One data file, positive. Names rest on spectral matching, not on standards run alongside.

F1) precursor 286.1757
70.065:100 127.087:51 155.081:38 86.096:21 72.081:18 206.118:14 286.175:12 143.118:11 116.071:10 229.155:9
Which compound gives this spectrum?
C13H24N3O4+; most likely C13H23N3O4 as [M+H]+. No structure assigned. Confidence 0.97. Eluted at 1.4 min.
Fragment ions: 70.065 = C4H8N+ | 72.081 = C4H10N+ | 86.096 = C5H12N+ | 116.071 = C5H10NO2+ | 127.087 = C6H11N2O+ | 143.118 = C7H15N2O+ | 155.081 = C7H11N2O2+ | 206.118 = C12H16NO2+ (CH8N2O2 lost) | 229.155 = C11H21N2O3+ (C2H3NO lost) | 286.175 = precursor
Chance of each structure for C13H23N3O4 [M+H]+: Gly-Pro-Ile, CCC(C)C(NC(=O)C1CCCN1C(=O)CN)C(=O)O (15%) | Gly-Pro-Leu, CC(C)CC(NC(=O)C1CCCN1C(=O)CN)C(=O)O (10%) | other (75%)

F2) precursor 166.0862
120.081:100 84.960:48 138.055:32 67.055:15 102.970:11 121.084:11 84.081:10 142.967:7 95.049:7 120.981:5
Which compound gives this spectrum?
The ion is C9H12NO2+. May be an in-source fragment. Confidence 1.00. Eluted at 1.4 min.
Fragment ions: 67.055 = C5H7+ (C4H5NO2 lost) | 84.081 = C5H10N+ (C4H2O2 lost) | 95.049 = C6H7O+ (C3H5NO lost) | 120.081 = C8H10N+ (CH2O2 lost) | 138.055 = C7H8NO2+ (C2H4 lost)

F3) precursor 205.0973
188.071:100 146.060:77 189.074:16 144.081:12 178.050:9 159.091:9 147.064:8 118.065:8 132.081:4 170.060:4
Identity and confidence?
Neutral formula C11H12N2O2 ([M+H]+); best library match Tryptophan, SMILES NC(Cc1c[nH]c2ccccc12)C(=O)O. The spectrum does not separate it from O=C(O)CNCc1c[nH]c2ccccc12. Eluted at 1.5 min.
Fragment ions: 118.065 = C8H8N+ (C3H5NO2 lost) | 132.081 = C9H10N+ (C2H3NO2 lost) | 144.081 = C10H10N+ (CH3NO2 lost) | 146.060 = C9H8NO+ (C2H5NO lost) | 159.091 = C10H11N2+ (CH2O2 lost) | 170.060 = C11H8NO+ (H2O + NH3 lost) | 188.071 = C11H10NO2+ (NH3 lost)

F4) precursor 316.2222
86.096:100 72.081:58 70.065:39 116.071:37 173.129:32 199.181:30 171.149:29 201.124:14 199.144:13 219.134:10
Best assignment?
C15H30N3O4+; most likely C15H29N3O4 as [M+H]+. No structure assigned. Confidence 0.94. Eluted at 1.6 min.
Fragment ions: 70.065 = C4H8N+ | 72.081 = C4H10N+ | 86.096 = C5H12N+ | 116.071 = C5H10NO2+ | 171.149 = C9H19N2O+ | 173.129 = C8H17N2O2+ | 199.144 = C10H19N2O2+ | 199.181 = C11H23N2O+ | 201.124 = C9H17N2O3+ | 219.134 = C9H19N2O4+ (C6H11N lost)

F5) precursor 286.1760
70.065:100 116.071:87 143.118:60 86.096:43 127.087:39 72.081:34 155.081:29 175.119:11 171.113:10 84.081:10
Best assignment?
C13H24N3O4+; most likely C13H23N3O4 as [M+H]+. No structure assigned. Confidence 0.93. Eluted at 1.6 min.
Fragment ions: 70.065 = C4H8N+ | 72.081 = C4H10N+ | 84.081 = C5H10N+ | 86.096 = C5H12N+ | 116.071 = C5H10NO2+ | 127.087 = C6H11N2O+ | 143.118 = C7H15N2O+ | 155.081 = C7H11N2O2+ | 171.113 = C8H15N2O2+
Chance of each structure for C13H23N3O4 [M+H]+: Ala-Val-Pro, CC(N)C(=O)NC(C(=O)N1CCCC1C(=O)O)C(C)C (51%) | Val-Ala-Pro, CC(NC(=O)C(N)C(C)C)C(=O)N1CCCC1C(=O)O (4%) | CC(C)CC(N)C(=O)NCC(=O)N1CCCC1C(=O)O (4%) | other (41%)

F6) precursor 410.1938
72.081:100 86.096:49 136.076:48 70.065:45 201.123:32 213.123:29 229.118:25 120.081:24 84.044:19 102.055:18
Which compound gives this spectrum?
C19H28N3O7+; most likely C19H27N3O7 as [M+H]+. No structure assigned. Confidence 0.99. Eluted at 1.6 min.
Fragment ions: 70.065 = C4H8N+ | 72.081 = C4H10N+ | 84.044 = C4H6NO+ | 86.096 = C5H12N+ | 102.055 = C4H8NO2+ | 120.081 = C8H10N+ | 136.076 = C8H10NO+ | 201.123 = C9H17N2O3+ | 213.123 = C10H17N2O3+ | 229.118 = C10H17N2O4+
Chance of each structure for C19H27N3O7 [M+H]+: Val-Glu-Tyr, CC(C)C(N)C(=O)NC(CCC(=O)O)C(=O)NC(Cc1ccc(O)cc1)C(=O)O (48%) | Glu-Val-Tyr, CC(C)C(NC(=O)C(N)CCC(=O)O)C(=O)NC(Cc1ccc(O)cc1)C(=O)O (8%) | other (44%)

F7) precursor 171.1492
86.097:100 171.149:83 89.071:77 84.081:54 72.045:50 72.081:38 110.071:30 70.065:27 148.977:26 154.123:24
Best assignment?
Tentative composition C9H19N2O+. Confidence 0.83. Eluted at 1.8 min.
Fragment ions: 70.065 = C4H8N+ | 72.045 = C3H6NO+ (C6H13N lost) | 72.081 = C4H10N+ (C5H9NO lost) | 84.081 = C5H10N+ (C4H9NO lost) | 86.097 = C5H12N+ (C4H7NO lost) | 89.071 = C3H9N2O+ (C6H10 lost) | 154.123 = C9H16NO+ (NH3 lost) | 171.149 = precursor

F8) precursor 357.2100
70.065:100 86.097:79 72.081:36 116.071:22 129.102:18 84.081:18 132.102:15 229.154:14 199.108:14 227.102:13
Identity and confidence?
C16H29N4O5+; most likely C16H28N4O5 as [M+H]+. No structure assigned. Likely class: Carboxylic acids and derivatives. Confidence 0.97. Eluted at 1.8 min.
Fragment ions: 70.065 = C4H8N+ | 72.081 = C4H10N+ | 84.081 = C5H10N+ | 86.097 = C5H12N+ | 116.071 = C5H10NO2+ | 129.102 = C6H13N2O+ | 132.102 = C6H14NO2+ | 199.108 = C9H15N2O3+ | 227.102 = C10H15N2O4+ | 229.154 = C11H21N2O3+
Chance of each structure for C16H28N4O5 [M+H]+: Gln-Leu-Pro, CC(C)CC(NC(=O)C(N)CCC(N)=O)C(=O)N1CCCC1C(=O)O (12%) | Gln-Ile-Pro, CCC(C)C(NC(=O)C(N)CCC(N)=O)C(=O)N1CCCC1C(=O)O (8%) | other (80%)

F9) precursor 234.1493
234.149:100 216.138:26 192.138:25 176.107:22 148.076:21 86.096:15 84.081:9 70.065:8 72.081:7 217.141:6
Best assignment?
The ion is C14H20NO2+. Confidence 1.00. Eluted at 2.3 min.
Fragment ions: 70.065 = C4H8N+ | 72.081 = C4H10N+ | 84.081 = C5H10N+ | 86.096 = C5H12N+ | 148.076 = C9H10NO+ (C5H10O lost) | 176.107 = C11H14NO+ (C3H6O lost) | 192.138 = C12H18NO+ (C2H2O lost) | 216.138 = C14H18NO+ (H2O lost) | 234.149 = precursor

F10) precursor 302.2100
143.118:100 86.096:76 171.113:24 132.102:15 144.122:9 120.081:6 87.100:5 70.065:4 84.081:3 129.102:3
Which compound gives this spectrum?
C14H28N3O4+; most likely C14H27N3O4 as [M+H]+. No structure assigned. Confidence 0.99. Eluted at 2.4 min.
Fragment ions: 86.096 = C5H12N+ | 120.081 = C8H10N+ | 132.102 = C6H14NO2+ | 143.118 = C7H15N2O+ | 171.113 = C8H15N2O2+
Chance of each structure for C14H27N3O4 [M+H]+: Gly-Ile-Ile, CCC(C)C(NC(=O)C(NC(=O)CN)C(C)CC)C(=O)O (17%) | Gly-Leu-Ile, CCC(C)C(NC(=O)C(CC(C)C)NC(=O)CN)C(=O)O (5%) | Gly-Ile-Leu, CCC(C)C(NC(=O)CN)C(=O)NC(CC(C)C)C(=O)O (4%) | other (74%)

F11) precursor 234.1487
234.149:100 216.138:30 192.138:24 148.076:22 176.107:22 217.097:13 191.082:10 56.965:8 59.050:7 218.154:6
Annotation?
The ion is C14H20NO2+. Confidence 0.97. Eluted at 2.5 min.
Fragment ions: 59.050 = C3H7O+ | 148.076 = C9H10NO+ (C5H10O lost) | 176.107 = C11H14NO+ (C3H6O lost) | 192.138 = C12H18NO+ (C2H2O lost) | 216.138 = C14H18NO+ (H2O lost) | 234.149 = precursor

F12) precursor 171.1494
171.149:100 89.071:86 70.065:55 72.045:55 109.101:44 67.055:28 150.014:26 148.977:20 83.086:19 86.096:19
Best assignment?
C9H19N2O+; most likely C9H18N2O as [M+H]+. No structure assigned. Confidence 0.94. Eluted at 2.5 min.
Fragment ions: 67.055 = C5H7+ | 70.065 = C4H8N+ | 72.045 = C3H6NO+ (C6H13N lost) | 83.086 = C6H11+ (C3H8N2O lost) | 86.096 = C5H12N+ (C4H7NO lost) | 89.071 = C3H9N2O+ (C6H10 lost) | 109.101 = C8H13+ (CH6N2O lost) | 171.149 = precursor

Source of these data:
Source: Mus musculus
MS platform: Q Exactive
Preparation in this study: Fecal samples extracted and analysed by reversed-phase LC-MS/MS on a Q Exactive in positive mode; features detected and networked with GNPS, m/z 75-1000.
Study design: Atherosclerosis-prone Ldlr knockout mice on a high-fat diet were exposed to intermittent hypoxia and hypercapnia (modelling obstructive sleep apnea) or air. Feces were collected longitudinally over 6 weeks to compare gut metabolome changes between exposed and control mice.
Health: healthy
Treatment: air (control)
Material: feces
Medium: high-fat diet
Time: age 13 weeks
Genotype: Ldlr knockout
Method: RPLC positive mode Q Exactive
Data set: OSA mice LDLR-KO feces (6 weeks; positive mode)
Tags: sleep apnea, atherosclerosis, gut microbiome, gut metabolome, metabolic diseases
